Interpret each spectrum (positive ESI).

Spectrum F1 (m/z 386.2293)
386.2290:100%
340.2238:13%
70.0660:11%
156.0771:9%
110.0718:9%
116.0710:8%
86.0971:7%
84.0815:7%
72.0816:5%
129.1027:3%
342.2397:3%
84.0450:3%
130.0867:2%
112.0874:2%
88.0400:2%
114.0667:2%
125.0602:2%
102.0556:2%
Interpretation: Best ion formula, uncertain: C18H32N3O6+. (p = 0.74). RT = 8.0 min.
Annotated peaks: 70.0660 C4H8N+; 72.0816 C4H10N+; 84.0450 C4H6NO+; 84.0815 C5H10N+; 86.0971 C5H12N+; 88.0400 C3H6NO2+; 102.0556 C4H8NO2+; 110.0718 C5H8N3+; 112.0874 C5H10N3+; 114.0667 C4H8N3O+; 116.0710 C5H10NO2+; 125.0602 C7H9O2+; 129.1027 C6H13N2O+; 130.0867 C6H12NO2+; 156.0771 C6H10N3O2+; 340.2238 C17H30N3O4+ (loss of CH2O2); 342.2397 C17H32N3O4+ (loss of CO2); 386.2290 C18H32N3O6+ (precursor)

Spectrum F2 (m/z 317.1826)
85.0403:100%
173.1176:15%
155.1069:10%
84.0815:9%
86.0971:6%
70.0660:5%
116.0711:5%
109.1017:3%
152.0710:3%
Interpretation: Ion C13H25N4O5+; neutral C13H24N4O5, RDBE 4; structure open. RT = 8.6 min.
Annotated peaks: 70.0660 C4H8N+; 84.0815 C5H10N+; 85.0403 C3H5N2O+; 86.0971 C5H12N+; 116.0711 C5H10NO2+; 155.1069 C9H15O2+; 173.1176 C9H17O3+

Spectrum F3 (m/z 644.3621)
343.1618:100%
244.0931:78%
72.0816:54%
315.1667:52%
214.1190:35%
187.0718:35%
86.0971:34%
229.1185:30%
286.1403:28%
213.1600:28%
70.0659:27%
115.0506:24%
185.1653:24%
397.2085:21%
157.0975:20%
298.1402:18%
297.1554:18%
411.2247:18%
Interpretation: C28H50N7O10+; most likely C28H49N7O10 as [M+H]+. No structure assigned. Class: Carboxylic acids and derivatives. (p = 0.96). RT = 8.9 min.
Annotated peaks: 70.0659 C4H8N+; 72.0816 C4H10N+; 86.0971 C5H12N+; 115.0506 C4H7N2O2+; 157.0975 C7H13N2O2+; 185.1653 C10H21N2O+; 187.0718 C7H11N2O4+; 213.1600 C11H21N2O2+; 214.1190 C9H16N3O3+; 229.1185 C10H17N2O4+; 244.0931 C9H14N3O5+; 286.1403 C12H20N3O5+; 297.1554 C12H25O8+; 298.1402 C13H20N3O5+

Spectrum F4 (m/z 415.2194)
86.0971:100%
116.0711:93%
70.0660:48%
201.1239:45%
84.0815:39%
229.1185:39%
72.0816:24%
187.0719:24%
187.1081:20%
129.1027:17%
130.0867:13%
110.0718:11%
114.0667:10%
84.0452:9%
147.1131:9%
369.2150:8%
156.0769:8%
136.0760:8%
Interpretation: C18H31N4O7+; most likely C18H30N4O7 as [M+H]+. No structure assigned. (p = 0.94). RT = 8.7 min.
Annotated peaks: 70.0660 C4H8N+; 72.0816 C4H10N+; 84.0452 C4H6NO+; 84.0815 C5H10N+; 86.0971 C5H12N+; 110.0718 C5H8N3+; 114.0667 C4H8N3O+; 116.0711 C5H10NO2+; 129.1027 C6H13N2O+; 130.0867 C6H12NO2+; 136.0760 C8H10NO+; 147.1131 C6H15N2O2+; 156.0769 C6H10N3O2+; 187.0719 C7H11N2O4+; 187.1081 C8H15N2O3+; 201.1239 C9H17N2O3+; 229.1185 C10H17N2O4+; 369.2150 C17H29N4O5+ (loss of CH2O2)

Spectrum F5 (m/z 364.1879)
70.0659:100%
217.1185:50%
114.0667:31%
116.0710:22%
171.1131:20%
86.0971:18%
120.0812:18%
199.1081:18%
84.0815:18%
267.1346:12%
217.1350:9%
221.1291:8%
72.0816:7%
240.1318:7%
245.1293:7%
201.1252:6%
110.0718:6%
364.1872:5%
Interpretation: C18H26N3O5+; most likely C18H25N3O5 as [M+H]+. No structure assigned. (p = 0.96). RT = 8.6 min.
Annotated peaks: 70.0659 C4H8N+; 72.0816 C4H10N+; 84.0815 C5H10N+; 86.0971 C5H12N+; 110.0718 C5H8N3+; 114.0667 C4H8N3O+; 116.0710 C5H10NO2+; 120.0812 C8H10N+; 171.1131 C8H15N2O2+; 199.1081 C9H15N2O3+; 201.1252 C9H17N2O3+; 217.1185 C9H17N2O4+; 217.1350 C13H17N2O+; 221.1291 C12H17N2O2+; 245.1293 C14H17N2O2+; 267.1346 C13H19N2O4+ (loss of C5H7NO); 364.1872 C18H26N3O5+ (precursor)

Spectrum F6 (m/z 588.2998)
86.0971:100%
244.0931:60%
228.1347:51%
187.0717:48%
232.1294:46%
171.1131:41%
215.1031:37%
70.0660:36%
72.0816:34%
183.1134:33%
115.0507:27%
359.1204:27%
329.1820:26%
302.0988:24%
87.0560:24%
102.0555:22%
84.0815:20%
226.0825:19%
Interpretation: C24H42N7O10+; most likely C24H41N7O10 as [M+H]+. No structure assigned. Class: Polypeptides. (p = 0.99). RT = 8.0 min.
Annotated peaks: 70.0660 C4H8N+; 72.0816 C4H10N+; 84.0815 C5H10N+; 86.0971 C5H12N+; 87.0560 C3H7N2O+; 102.0555 C4H8NO2+; 115.0507 C4H7N2O2+; 171.1131 C8H15N2O2+; 183.1134 C9H15N2O2+; 187.0717 C7H11N2O4+; 215.1031 C9H15N2O4+; 226.0825 C9H12N3O4+; 228.1347 C10H18N3O3+; 232.1294 C9H18N3O4+; 244.0931 C9H14N3O5+; 359.1204 C13H19N4O8+

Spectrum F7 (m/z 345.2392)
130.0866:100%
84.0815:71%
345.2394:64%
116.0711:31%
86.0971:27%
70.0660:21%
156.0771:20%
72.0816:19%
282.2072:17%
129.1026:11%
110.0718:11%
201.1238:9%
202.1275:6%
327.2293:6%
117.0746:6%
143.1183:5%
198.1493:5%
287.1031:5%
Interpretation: C17H33N2O5+; most likely C17H32N2O5 as [M+H]+. No structure assigned. (p = 0.81). RT = 8.8 min.
Annotated peaks: 70.0660 C4H8N+; 72.0816 C4H10N+; 84.0815 C5H10N+; 86.0971 C5H12N+; 116.0711 C5H10NO2+; 129.1026 C6H13N2O+; 130.0866 C6H12NO2+; 143.1183 C7H15N2O+; 198.1493 C11H20NO2+; 201.1238 C9H17N2O3+; 282.2072 C16H28NO3+ (loss of CH5NO2); 327.2293 C17H31N2O4+ (loss of H2O); 345.2394 C17H33N2O5+ (precursor)
Possible structures for C17H32N2O5 [M+H]+ (probability): NCCCCC(NC(=O)CCCCCCCCCC(=O)O)C(=O)O (in silico), p=7%; NC(CCCCNC(=O)CCCCCCCCCC(=O)O)C(=O)O (in silico), p=3%; not listed, p=90%

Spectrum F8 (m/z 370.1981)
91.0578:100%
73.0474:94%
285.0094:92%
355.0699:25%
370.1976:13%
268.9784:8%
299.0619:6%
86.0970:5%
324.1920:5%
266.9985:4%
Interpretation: No confident match or formula. RT = 8.5 min

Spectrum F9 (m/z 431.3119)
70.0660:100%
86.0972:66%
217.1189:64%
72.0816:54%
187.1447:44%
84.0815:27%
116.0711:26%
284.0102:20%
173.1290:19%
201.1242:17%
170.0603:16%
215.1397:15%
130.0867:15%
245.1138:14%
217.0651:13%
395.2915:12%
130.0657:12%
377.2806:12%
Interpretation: Best ion formula, uncertain: C22H43N2O6+. (p = 0.57). RT = 9.1 min.
Annotated peaks: 70.0660 C4H8N+; 72.0816 C4H10N+; 84.0815 C5H10N+; 86.0972 C5H12N+; 116.0711 C5H10NO2+; 130.0657 C9H8N+; 130.0867 C6H12NO2+; 170.0603 C11H8NO+; 173.1290 C8H17N2O2+; 187.1447 C9H19N2O2+; 201.1242 C9H17N2O3+; 215.1397 C10H19N2O3+; 217.1189 C9H17N2O4+; 245.1138 C10H17N2O5+; 377.2806 C22H37N2O3+ (loss of 3 H2O); 395.2915 C22H39N2O4+ (loss of 2 H2O)

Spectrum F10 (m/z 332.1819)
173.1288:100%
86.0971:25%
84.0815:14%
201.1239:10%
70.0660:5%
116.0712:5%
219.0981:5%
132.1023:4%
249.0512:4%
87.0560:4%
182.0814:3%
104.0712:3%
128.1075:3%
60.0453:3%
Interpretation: C14H26N3O6+; most likely C14H25N3O6 as [M+H]+. No structure assigned. (p = 0.99). RT = 9.0 min.
Annotated peaks: 70.0660 C4H8N+; 84.0815 C5H10N+; 86.0971 C5H12N+; 116.0712 C5H10NO2+; 132.1023 C6H14NO2+; 173.1288 C8H17N2O2+; 201.1239 C9H17N2O3+; 219.0981 C8H15N2O5+

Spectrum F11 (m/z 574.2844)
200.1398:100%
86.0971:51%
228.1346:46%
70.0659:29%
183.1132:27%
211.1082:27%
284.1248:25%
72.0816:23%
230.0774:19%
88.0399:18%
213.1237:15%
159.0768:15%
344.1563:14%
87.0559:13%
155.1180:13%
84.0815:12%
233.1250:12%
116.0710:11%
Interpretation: C23H40N7O10+; most likely C23H39N7O10 as [M+H]+. No structure assigned. (p = 0.92). RT = 8.5 min.
Annotated peaks: 70.0659 C4H8N+; 72.0816 C4H10N+; 84.0815 C5H10N+; 86.0971 C5H12N+; 87.0559 C3H7N2O+; 88.0399 C3H6NO2+; 116.0710 C5H10NO2+; 155.1180 C8H15N2O+; 159.0768 C6H11N2O3+; 183.1132 C9H15N2O2+; 200.1398 C9H18N3O2+; 211.1082 C10H15N2O3+; 213.1237 C10H17N2O3+; 228.1346 C10H18N3O3+; 230.0774 C8H12N3O5+; 233.1250 C8H17N4O4+; 284.1248 C12H18N3O5+; 344.1563 C12H26NO10+

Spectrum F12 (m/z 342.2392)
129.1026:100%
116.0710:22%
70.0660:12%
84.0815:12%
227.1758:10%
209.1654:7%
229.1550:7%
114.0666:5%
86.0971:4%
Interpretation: C17H32N3O4+; most likely C17H31N3O4 as [M+H]+. No structure assigned. (p = 0.97). RT = 9.1 min.
Annotated peaks: 70.0660 C4H8N+; 84.0815 C5H10N+; 86.0971 C5H12N+; 114.0666 C4H8N3O+; 116.0710 C5H10NO2+; 129.1026 C6H13N2O+; 209.1654 C12H21N2O+; 227.1758 C12H23N2O2+; 229.1550 C11H21N2O3+
Possible structures for C17H31N3O4 [M+H]+ (probability): Ile-Ile-Pro, CCC(C)C(N)C(=O)NC(C(=O)N1CCCC1C(=O)O)C(C)CC, p=9%; Ile-Leu-Pro, CCC(C)C(N)C(=O)NC(CC(C)C)C(=O)N1CCCC1C(=O)O, p=5%; Leu-Ile-Pro, CCC(C)C(NC(=O)C(N)CC(C)C)C(=O)N1CCCC1C(=O)O, p=5%; Leu-Leu-Pro, CC(C)CC(N)C(=O)NC(CC(C)C)C(=O)N1CCCC1C(=O)O, p=4%; not listed, p=77%

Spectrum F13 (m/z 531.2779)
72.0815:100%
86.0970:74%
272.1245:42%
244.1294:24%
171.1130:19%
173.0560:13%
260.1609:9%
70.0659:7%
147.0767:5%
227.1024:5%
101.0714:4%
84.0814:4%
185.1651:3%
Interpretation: The ion is C22H39N6O9+. Class: Carboxylic acids and derivatives. (p = 0.93). RT = 8.9 min.
Annotated peaks: 70.0659 C4H8N+; 72.0815 C4H10N+; 86.0970 C5H12N+; 101.0714 C4H9N2O+; 147.0767 C5H11N2O3+; 171.1130 C8H15N2O2+; 173.0560 C6H9N2O4+; 244.1294 C10H18N3O4+; 260.1609 C11H22N3O4+; 272.1245 C11H18N3O5+

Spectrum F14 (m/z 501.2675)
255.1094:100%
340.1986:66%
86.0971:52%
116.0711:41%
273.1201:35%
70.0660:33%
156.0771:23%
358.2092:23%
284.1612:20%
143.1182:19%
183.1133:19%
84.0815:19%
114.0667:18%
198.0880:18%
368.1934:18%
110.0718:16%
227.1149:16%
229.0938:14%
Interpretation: C21H37N6O8+; most likely C21H36N6O8 as [M+H]+. No structure assigned. Class: Polypeptides. (p = 0.94). RT = 8.5 min.
Annotated peaks: 70.0660 C4H8N+; 84.0815 C5H10N+; 86.0971 C5H12N+; 110.0718 C5H8N3+; 114.0667 C4H8N3O+; 116.0711 C5H10NO2+; 143.1182 C7H15N2O+; 156.0771 C6H10N3O2+; 183.1133 C9H15N2O2+; 198.0880 C8H12N3O3+; 227.1149 C9H15N4O3+; 273.1201 C10H17N4O5+; 284.1612 C13H22N3O4+; 358.2092 C15H28N5O5+; 368.1934 C16H26N5O5+

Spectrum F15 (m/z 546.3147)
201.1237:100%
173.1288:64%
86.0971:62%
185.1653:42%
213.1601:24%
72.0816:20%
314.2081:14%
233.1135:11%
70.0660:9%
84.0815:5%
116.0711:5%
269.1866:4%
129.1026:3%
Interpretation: C24H44N5O9+; most likely C24H43N5O9 as [M+H]+. No structure assigned. Class: Carboxylic acids and derivatives. (p = 0.94). RT = 8.7 min.
Annotated peaks: 70.0660 C4H8N+; 72.0816 C4H10N+; 84.0815 C5H10N+; 86.0971 C5H12N+; 116.0711 C5H10NO2+; 173.1288 C8H17N2O2+; 185.1653 C10H21N2O+; 201.1237 C9H17N2O3+; 213.1601 C11H21N2O2+; 233.1135 C9H17N2O5+; 269.1866 C14H25N2O3+; 314.2081 C15H28N3O4+

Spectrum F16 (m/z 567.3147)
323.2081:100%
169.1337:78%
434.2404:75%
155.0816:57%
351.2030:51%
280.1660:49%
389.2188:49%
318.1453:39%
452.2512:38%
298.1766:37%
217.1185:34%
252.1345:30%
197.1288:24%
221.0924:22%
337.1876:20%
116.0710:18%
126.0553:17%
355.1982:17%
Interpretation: C26H43N6O8+; most likely C26H42N6O8 as [M+H]+. No structure assigned. Class: Polypeptides. (p = 0.97). RT = 8.4 min.
Annotated peaks: 116.0710 C5H10NO2+; 126.0553 C6H8NO2+; 155.0816 C7H11N2O2+; 169.1337 C9H17N2O+; 197.1288 C10H17N2O2+; 217.1185 C9H17N2O4+; 221.0924 C11H13N2O3+; 252.1345 C12H18N3O3+; 280.1660 C14H22N3O3+; 298.1766 C14H24N3O4+; 318.1453 C16H20N3O4+; 355.1982 C16H27N4O5+; 434.2404 C21H32N5O5+; 452.2512 C21H34N5O6+
Possible structures for C26H42N6O8 [M+H]+ (probability): CC(C)C(NC(=O)C1CCCN1C(=O)CNC(=O)C1CCCN1)C(=O)NC(C(=O)N1CCCC1C(=O)O)C(C)O (in silico), p=21%; not listed, p=79%

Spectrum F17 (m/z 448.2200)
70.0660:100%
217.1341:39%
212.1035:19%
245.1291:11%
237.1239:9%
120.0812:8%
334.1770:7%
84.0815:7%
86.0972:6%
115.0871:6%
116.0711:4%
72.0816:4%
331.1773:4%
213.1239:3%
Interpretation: C21H30N5O6+; most likely C21H29N5O6 as [M+H]+. No structure assigned. Class: Polypeptides. (p = 0.93). RT = 8.8 min.
Annotated peaks: 70.0660 C4H8N+; 72.0816 C4H10N+; 84.0815 C5H10N+; 86.0972 C5H12N+; 115.0871 C5H11N2O+; 116.0711 C5H10NO2+; 120.0812 C8H10N+; 212.1035 C9H14N3O3+; 217.1341 C13H17N2O+; 237.1239 C12H17N2O3+; 245.1291 C14H17N2O2+; 334.1770 C17H24N3O4+
Possible structures for C21H29N5O6 [M+H]+ (probability): CC(NC(=O)C(Cc1ccccc1)NC(=O)C1CCCN1C(=O)C(N)CC(N)=O)C(=O)O (in silico), p=14%; not listed, p=86%

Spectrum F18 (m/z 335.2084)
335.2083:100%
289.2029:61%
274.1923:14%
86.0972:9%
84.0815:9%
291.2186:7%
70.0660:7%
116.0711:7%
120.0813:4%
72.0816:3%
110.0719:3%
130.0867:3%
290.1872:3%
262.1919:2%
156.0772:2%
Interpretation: Formula C17H26N4O3 ([M+H]+), rings plus double bonds: 7. No structure assigned. RT = 8.7 min.
Annotated peaks: 70.0660 C4H8N+; 72.0816 C4H10N+; 84.0815 C5H10N+; 86.0972 C5H12N+; 110.0719 C5H8N3+; 116.0711 C5H10NO2+; 120.0813 C8H10N+; 130.0867 C6H12NO2+; 274.1923 C16H24N3O+ (loss of CH3NO2); 289.2029 C16H25N4O+ (loss of CH2O2); 290.1872 C16H24N3O2+ (loss of CH3NO); 291.2186 C16H27N4O+ (loss of CO2); 335.2083 C17H27N4O3+ (precursor)

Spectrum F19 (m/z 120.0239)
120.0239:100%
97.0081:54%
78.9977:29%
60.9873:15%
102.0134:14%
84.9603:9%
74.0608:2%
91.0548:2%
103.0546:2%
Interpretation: No confident match or formula. RT = 9.0 min

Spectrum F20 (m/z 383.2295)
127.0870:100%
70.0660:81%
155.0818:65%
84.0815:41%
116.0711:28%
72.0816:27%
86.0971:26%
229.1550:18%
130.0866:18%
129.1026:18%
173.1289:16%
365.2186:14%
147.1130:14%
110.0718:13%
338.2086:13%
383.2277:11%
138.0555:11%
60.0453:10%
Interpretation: C18H31N4O5+; most likely C18H30N4O5 as [M+H]+. No structure assigned. Class: Polypeptides. (p = 0.97). RT = 8.4 min.
Annotated peaks: 60.0453 C2H6NO+; 70.0660 C4H8N+; 72.0816 C4H10N+; 84.0815 C5H10N+; 86.0971 C5H12N+; 110.0718 C5H8N3+; 116.0711 C5H10NO2+; 127.0870 C6H11N2O+; 129.1026 C6H13N2O+; 130.0866 C6H12NO2+; 138.0555 C7H8NO2+; 147.1130 C6H15N2O2+; 155.0818 C7H11N2O2+; 173.1289 C8H17N2O2+; 229.1550 C11H21N2O3+; 338.2086 C17H28N3O4+ (loss of CH3NO); 365.2186 C18H29N4O4+ (loss of H2O); 383.2277 C18H31N4O5+ (precursor)

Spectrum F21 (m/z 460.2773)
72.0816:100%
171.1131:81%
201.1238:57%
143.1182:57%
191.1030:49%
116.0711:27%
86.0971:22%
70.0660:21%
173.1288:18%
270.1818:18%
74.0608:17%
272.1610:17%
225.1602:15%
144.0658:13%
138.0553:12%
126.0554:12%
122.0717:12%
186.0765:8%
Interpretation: C20H38N5O7+; most likely C20H37N5O7 as [M+H]+. No structure assigned. Class: Carboxylic acids and derivatives. (p = 0.97). RT = 8.4 min.
Annotated peaks: 70.0660 C4H8N+; 72.0816 C4H10N+; 74.0608 C3H8NO+; 86.0971 C5H12N+; 116.0711 C5H10NO2+; 122.0717 C6H8N3+; 126.0554 C6H8NO2+; 138.0553 C7H8NO2+; 143.1182 C7H15N2O+; 144.0658 C6H10NO3+; 171.1131 C8H15N2O2+; 173.1288 C8H17N2O2+; 186.0765 C8H12NO4+; 191.1030 C7H15N2O4+; 201.1238 C9H17N2O3+; 225.1602 C12H21N2O2+; 270.1818 C13H24N3O3+; 272.1610 C12H22N3O4+

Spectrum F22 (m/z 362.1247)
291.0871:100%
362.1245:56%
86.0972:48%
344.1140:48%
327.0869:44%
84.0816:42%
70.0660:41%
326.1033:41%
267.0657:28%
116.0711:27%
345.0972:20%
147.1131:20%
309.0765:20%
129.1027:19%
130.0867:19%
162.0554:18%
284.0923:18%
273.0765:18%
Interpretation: The ion is C18H20NO7+. (p = 0.96). RT = 7.8 min.
Annotated peaks: 70.0660 C4H8N+; 84.0816 C5H10N+; 86.0972 C5H12N+; 116.0711 C5H10NO2+; 130.0867 C6H12NO2+; 162.0554 C9H8NO2+; 267.0657 C16H11O4+ (loss of C2H9NO3); 273.0765 C15H13O5+ (loss of C3H7NO2); 284.0923 C16H14NO4+ (loss of C2H6O3); 291.0871 C15H15O6+ (loss of C3H5NO); 309.0765 C18H13O5+ (loss of 2 H2O + NH3); 326.1033 C18H16NO5+ (loss of 2 H2O); 327.0869 C18H15O6+ (loss of H2O + NH3); 344.1140 C18H18NO6+ (loss of H2O); 345.0972 C18H17O7+ (loss of NH3); 362.1245 C18H20NO7+ (precursor)

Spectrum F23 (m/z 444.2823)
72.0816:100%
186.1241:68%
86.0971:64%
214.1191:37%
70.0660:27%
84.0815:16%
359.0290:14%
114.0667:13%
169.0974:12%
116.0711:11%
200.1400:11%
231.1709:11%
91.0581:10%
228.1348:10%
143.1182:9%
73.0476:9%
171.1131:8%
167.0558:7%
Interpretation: C20H38N5O6+; most likely C20H37N5O6 as [M+H]+. No structure assigned. (p = 0.99). RT = 9.1 min.
Annotated peaks: 70.0660 C4H8N+; 72.0816 C4H10N+; 84.0815 C5H10N+; 86.0971 C5H12N+; 114.0667 C4H8N3O+; 116.0711 C5H10NO2+; 143.1182 C7H15N2O+; 167.0558 C5H11O6+; 169.0974 C8H13N2O2+; 171.1131 C8H15N2O2+; 186.1241 C8H16N3O2+; 200.1400 C9H18N3O2+; 214.1191 C9H16N3O3+; 228.1348 C10H18N3O3+; 231.1709 C11H23N2O3+

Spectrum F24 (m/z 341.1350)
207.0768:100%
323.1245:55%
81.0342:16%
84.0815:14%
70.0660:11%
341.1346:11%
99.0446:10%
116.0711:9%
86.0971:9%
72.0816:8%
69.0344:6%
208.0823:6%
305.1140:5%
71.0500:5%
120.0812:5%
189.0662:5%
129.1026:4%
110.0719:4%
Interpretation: Best ion formula, uncertain: C15H21N2O7+. (p = 0.57). RT = 8.4 min.
Annotated peaks: 69.0344 C4H5O+; 70.0660 C4H8N+; 71.0500 C4H7O+; 72.0816 C4H10N+; 81.0342 C5H5O+; 84.0815 C5H10N+; 86.0971 C5H12N+; 99.0446 C5H7O2+; 116.0711 C5H10NO2+; 120.0812 C8H10N+; 129.1026 C6H13N2O+; 189.0662 C10H9N2O2+; 207.0768 C10H11N2O3+; 305.1140 C15H17N2O5+ (loss of 2 H2O); 323.1245 C15H19N2O6+ (loss of H2O); 341.1346 C15H21N2O7+ (precursor)
Possible structures for C15H20N2O7 [M+H]+ (probability): Cc1cc2[nH]c(=O)c(=O)n(CC(O)C(O)C(O)CO)c2cc1CO (in silico), p=12%; not listed, p=88%

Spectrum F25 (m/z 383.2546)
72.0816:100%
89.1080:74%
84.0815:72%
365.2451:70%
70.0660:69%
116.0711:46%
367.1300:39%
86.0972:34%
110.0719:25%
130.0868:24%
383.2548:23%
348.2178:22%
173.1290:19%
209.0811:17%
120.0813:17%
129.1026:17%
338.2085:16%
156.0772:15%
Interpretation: C20H35N2O5+; most likely C20H34N2O5 as [M+H]+. No structure assigned. (p = 0.90). RT = 8.6 min.
Annotated peaks: 70.0660 C4H8N+; 72.0816 C4H10N+; 84.0815 C5H10N+; 86.0972 C5H12N+; 89.1080 C4H13N2+; 116.0711 C5H10NO2+; 120.0813 C8H10N+; 129.1026 C6H13N2O+; 130.0868 C6H12NO2+; 173.1290 C8H17N2O2+; 209.0811 C11H13O4+; 348.2178 C20H30NO4+ (loss of H2O + NH3); 365.2451 C20H33N2O4+ (loss of H2O); 383.2548 C20H35N2O5+ (precursor)

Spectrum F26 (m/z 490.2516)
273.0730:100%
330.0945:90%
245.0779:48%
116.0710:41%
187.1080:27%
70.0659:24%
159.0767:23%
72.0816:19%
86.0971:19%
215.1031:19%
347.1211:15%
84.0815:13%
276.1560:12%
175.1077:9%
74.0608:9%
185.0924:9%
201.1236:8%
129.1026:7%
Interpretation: C20H36N5O9+; most likely C20H35N5O9 as [M+H]+. No structure assigned. Class: Polypeptides. (p = 0.95). RT = 8.6 min.
Annotated peaks: 70.0659 C4H8N+; 72.0816 C4H10N+; 74.0608 C3H8NO+; 84.0815 C5H10N+; 86.0971 C5H12N+; 116.0710 C5H10NO2+; 129.1026 C6H13N2O+; 159.0767 C6H11N2O3+; 175.1077 C7H15N2O3+; 185.0924 C8H13N2O3+; 187.1080 C8H15N2O3+; 201.1236 C9H17N2O3+; 215.1031 C9H15N2O4+; 245.0779 C9H13N2O6+; 273.0730 C10H13N2O7+; 276.1560 C11H22N3O5+; 330.0945 C12H16N3O8+; 347.1211 C12H19N4O8+

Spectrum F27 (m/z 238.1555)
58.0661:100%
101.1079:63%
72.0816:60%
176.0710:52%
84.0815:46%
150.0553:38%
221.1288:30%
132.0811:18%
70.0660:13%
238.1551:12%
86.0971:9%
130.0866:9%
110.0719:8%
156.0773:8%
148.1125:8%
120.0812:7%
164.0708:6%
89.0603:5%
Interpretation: The ion is C12H20N3O2+. (p = 0.95). RT = 8.7 min.
Annotated peaks: 58.0661 C3H8N+; 70.0660 C4H8N+; 72.0816 C4H10N+; 84.0815 C5H10N+; 86.0971 C5H12N+; 101.1079 C5H13N2+; 110.0719 C5H8N3+; 120.0812 C8H10N+; 130.0866 C6H12NO2+; 132.0811 C9H10N+; 148.1125 C10H14N+ (loss of C2H6N2O2); 150.0553 C8H8NO2+ (loss of C4H12N2); 156.0773 C6H10N3O2+ (loss of C6H10); 164.0708 C9H10NO2+ (loss of C3H10N2); 221.1288 C12H17N2O2+ (loss of NH3); 238.1551 C12H20N3O2+ (precursor)

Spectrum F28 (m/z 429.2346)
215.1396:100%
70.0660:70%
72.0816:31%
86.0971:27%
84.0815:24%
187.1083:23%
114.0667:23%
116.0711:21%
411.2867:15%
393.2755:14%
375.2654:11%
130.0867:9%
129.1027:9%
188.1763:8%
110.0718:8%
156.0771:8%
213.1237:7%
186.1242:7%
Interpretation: C19H33N4O7+; most likely C19H32N4O7 as [M+H]+. No structure assigned. Class: Polypeptides. (p = 1.00). RT = 8.8 min.
Annotated peaks: 70.0660 C4H8N+; 72.0816 C4H10N+; 84.0815 C5H10N+; 86.0971 C5H12N+; 110.0718 C5H8N3+; 114.0667 C4H8N3O+; 116.0711 C5H10NO2+; 129.1027 C6H13N2O+; 130.0867 C6H12NO2+; 156.0771 C6H10N3O2+; 186.1242 C8H16N3O2+; 187.1083 C8H15N2O3+; 188.1763 C9H22N3O+; 213.1237 C10H17N2O3+; 215.1396 C10H19N2O3+

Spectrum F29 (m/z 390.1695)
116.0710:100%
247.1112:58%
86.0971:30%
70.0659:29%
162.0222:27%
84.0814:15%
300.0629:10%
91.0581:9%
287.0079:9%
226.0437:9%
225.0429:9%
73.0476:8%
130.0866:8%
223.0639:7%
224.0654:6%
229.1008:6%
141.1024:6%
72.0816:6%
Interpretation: C16H28N3O6S+; most likely C16H27N3O6S as [M+H]+. No structure assigned. Class: Carboxylic acids and derivatives. (p = 0.93). RT = 9.2 min.
Annotated peaks: 70.0659 C4H8N+; 72.0816 C4H10N+; 84.0814 C5H10N+; 86.0971 C5H12N+; 91.0581 C4H11S+; 116.0710 C5H10NO2+; 130.0866 C6H12NO2+; 141.1024 C7H13N2O+; 162.0222 C5H8NO3S+; 223.0639 C8H15O5S+; 225.0429 C7H13O6S+; 229.1008 C10H17N2O2S+; 247.1112 C10H19N2O3S+

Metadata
Source: Mus musculus
MS platform: Q-Exactive
Preparation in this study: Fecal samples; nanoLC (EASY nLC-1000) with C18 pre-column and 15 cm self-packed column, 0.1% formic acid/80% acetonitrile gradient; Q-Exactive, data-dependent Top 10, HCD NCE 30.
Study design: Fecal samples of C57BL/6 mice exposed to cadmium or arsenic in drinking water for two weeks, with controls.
Method: nanoLC Q-Exactive positive DDA
Strain: C57BL/6
Material: feces
Medium: drinking water
Time: 2 weeks exposure
Project: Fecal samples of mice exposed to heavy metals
